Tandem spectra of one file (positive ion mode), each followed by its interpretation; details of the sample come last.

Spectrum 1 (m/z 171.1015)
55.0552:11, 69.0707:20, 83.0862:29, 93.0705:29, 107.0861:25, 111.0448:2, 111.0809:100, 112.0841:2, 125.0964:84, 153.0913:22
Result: The ion is C9H15O3+. Observed at 11.0 min.
Peak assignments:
153.0913 = C9H13O2+ (H2O lost)
125.0964 = C8H13O+ (CH2O2 lost)
111.0809 = C7H11O+ (C2H4O2 lost)
107.0861 = C8H11+ (CH2O2 + H2O lost)
93.0705 = C7H9+ (C2H6O3 lost)
83.0862 = C6H11+ (C3H4O3 lost)
69.0707 = C5H9+
55.0552 = C4H7+

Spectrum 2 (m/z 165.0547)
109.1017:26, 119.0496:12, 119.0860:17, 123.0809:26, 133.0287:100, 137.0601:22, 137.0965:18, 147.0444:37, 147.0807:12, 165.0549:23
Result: Best ion formula, uncertain: C9H9O3+. Observed at 11.0 min.
Peak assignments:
165.0549 = C9H9O3+ precursor
147.0444 = C9H7O2+ (H2O lost)
137.0601 = C8H9O2+ (CO lost)
133.0287 = C8H5O2+ (CH4O lost)
119.0496 = C8H7O+ (CH2O2 lost)

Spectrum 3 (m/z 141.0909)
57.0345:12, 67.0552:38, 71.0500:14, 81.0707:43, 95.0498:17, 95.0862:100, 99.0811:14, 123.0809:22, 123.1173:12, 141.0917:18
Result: Likely formula C8H12O2 ([M+H]+, ion C8H13O2+). Observed at 11.0 min.
Peak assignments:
141.0917 = C8H13O2+ precursor
123.0809 = C8H11O+ (H2O lost)
99.0811 = C6H11O+ (C2H2O lost)
95.0862 = C7H11+ (CH2O2 lost)
95.0498 = C6H7O+ (C2H6O lost)
81.0707 = C6H9+ (C2H4O2 lost)
71.0500 = C4H7O+ (C4H6O lost)
67.0552 = C5H7+ (C3H6O2 lost)
57.0345 = C3H5O+ (C5H8O lost)

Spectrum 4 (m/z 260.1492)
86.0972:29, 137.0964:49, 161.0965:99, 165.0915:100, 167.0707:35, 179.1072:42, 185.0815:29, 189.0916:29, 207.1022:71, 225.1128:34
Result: The ion is C12H22NO5+. Observed at 11.0 min.
Peak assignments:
225.1128 = C12H17O4+ (H2O + NH3 lost)
207.1022 = C12H15O3+ (2 H2O + NH3 lost)
189.0916 = C12H13O2+ (H9NO3 lost)
185.0815 = C9H13O4+ (C3H9NO lost)
179.1072 = C11H15O2+ (CH7NO3 lost)
167.0707 = C9H11O3+ (C3H11NO2 lost)
165.0915 = C10H13O2+ (C2H9NO3 lost)
161.0965 = C11H13O+ (CH9NO4 lost)
137.0964 = C9H13O+

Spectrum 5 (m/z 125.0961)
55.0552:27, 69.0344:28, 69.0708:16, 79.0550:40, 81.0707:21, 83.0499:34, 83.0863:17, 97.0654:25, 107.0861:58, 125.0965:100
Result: The ion is C8H13O+. Observed at 11.0 min.
Peak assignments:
125.0965 = C8H13O+ precursor
107.0861 = C8H11+ (H2O lost)
97.0654 = C6H9O+ (C2H4 lost)
83.0863 = C6H11+ (C2H2O lost)
83.0499 = C5H7O+ (C3H6 lost)
81.0707 = C6H9+ (C2H4O lost)
79.0550 = C6H7+ (C2H6O lost)
69.0708 = C5H9+ (C3H4O lost)
69.0344 = C4H5O+ (C4H8 lost)
55.0552 = C4H7+ (C4H6O lost)

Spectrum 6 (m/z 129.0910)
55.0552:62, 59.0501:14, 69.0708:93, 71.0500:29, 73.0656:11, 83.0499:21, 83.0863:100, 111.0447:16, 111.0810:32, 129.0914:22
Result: Likely formula C7H12O2 ([M+H]+, ion C7H13O2+). Observed at 11.0 min.
Peak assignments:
129.0914 = C7H13O2+ precursor
111.0810 = C7H11O+ (H2O lost)
83.0863 = C6H11+ (CH2O2 lost)
83.0499 = C5H7O+ (C2H6O lost)
73.0656 = C4H9O+ (C3H4O lost)
71.0500 = C4H7O+ (C3H6O lost)
69.0708 = C5H9+ (C2H4O2 lost)
59.0501 = C3H7O+ (C4H6O lost)
55.0552 = C4H7+ (C3H6O2 lost)

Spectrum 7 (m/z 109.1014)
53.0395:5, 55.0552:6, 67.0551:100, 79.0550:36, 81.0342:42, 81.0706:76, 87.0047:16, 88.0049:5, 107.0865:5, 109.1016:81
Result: The ion is C8H13+. Observed at 11.0 min.
Peak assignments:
109.1016 = C8H13+ precursor
81.0706 = C6H9+ (C2H4 lost)
79.0550 = C6H7+ (C2H6 lost)
67.0551 = C5H7+ (C3H6 lost)
55.0552 = C4H7+ (C4H6 lost)
53.0395 = C4H5+ (C4H8 lost)

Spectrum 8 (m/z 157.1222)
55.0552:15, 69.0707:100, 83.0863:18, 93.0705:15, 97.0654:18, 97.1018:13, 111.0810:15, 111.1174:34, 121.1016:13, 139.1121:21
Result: Likely formula C9H16O2 ([M+H]+, ion C9H17O2+). Class: Lactones. Observed at 11.0 min.
Ranked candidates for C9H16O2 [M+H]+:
Delta-nonalactone, CCCCC1CCCC(=O)O1 5%
5-butan-2-yl-3-methyloxolan-2-one, CCC(C)C1CC(C)C(=O)O1 4%
3-methyl-6-propyloxan-2-one, CCCC1CCC(C)C(=O)O1 4%
7-ethyl-3-methyloxepan-2-one, CCC1CCCC(C)C(=O)O1 4%
not listed 83%
Peak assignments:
139.1121 = C9H15O+ (H2O lost)
121.1016 = C9H13+ (2 H2O lost)
111.1174 = C8H15+ (CH2O2 lost)
111.0810 = C7H11O+ (C2H6O lost)
97.1018 = C7H13+ (C2H4O2 lost)
97.0654 = C6H9O+ (C3H8O lost)
93.0705 = C7H9+ (C2H8O2 lost)
83.0863 = C6H11+ (C3H6O2 lost)
69.0707 = C5H9+ (C4H8O2 lost)
55.0552 = C4H7+

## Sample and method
Source: Mus musculus
Mass spectrometer: Q-Exactive
Study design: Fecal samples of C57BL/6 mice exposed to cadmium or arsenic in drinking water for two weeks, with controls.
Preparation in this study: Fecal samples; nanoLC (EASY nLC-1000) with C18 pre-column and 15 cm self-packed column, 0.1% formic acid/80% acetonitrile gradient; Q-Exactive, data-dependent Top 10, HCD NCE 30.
Time: 2 weeks exposure
Material: feces
Medium: drinking water
Strain: C57BL/6
Method: nanoLC Q-Exactive positive DDA
Data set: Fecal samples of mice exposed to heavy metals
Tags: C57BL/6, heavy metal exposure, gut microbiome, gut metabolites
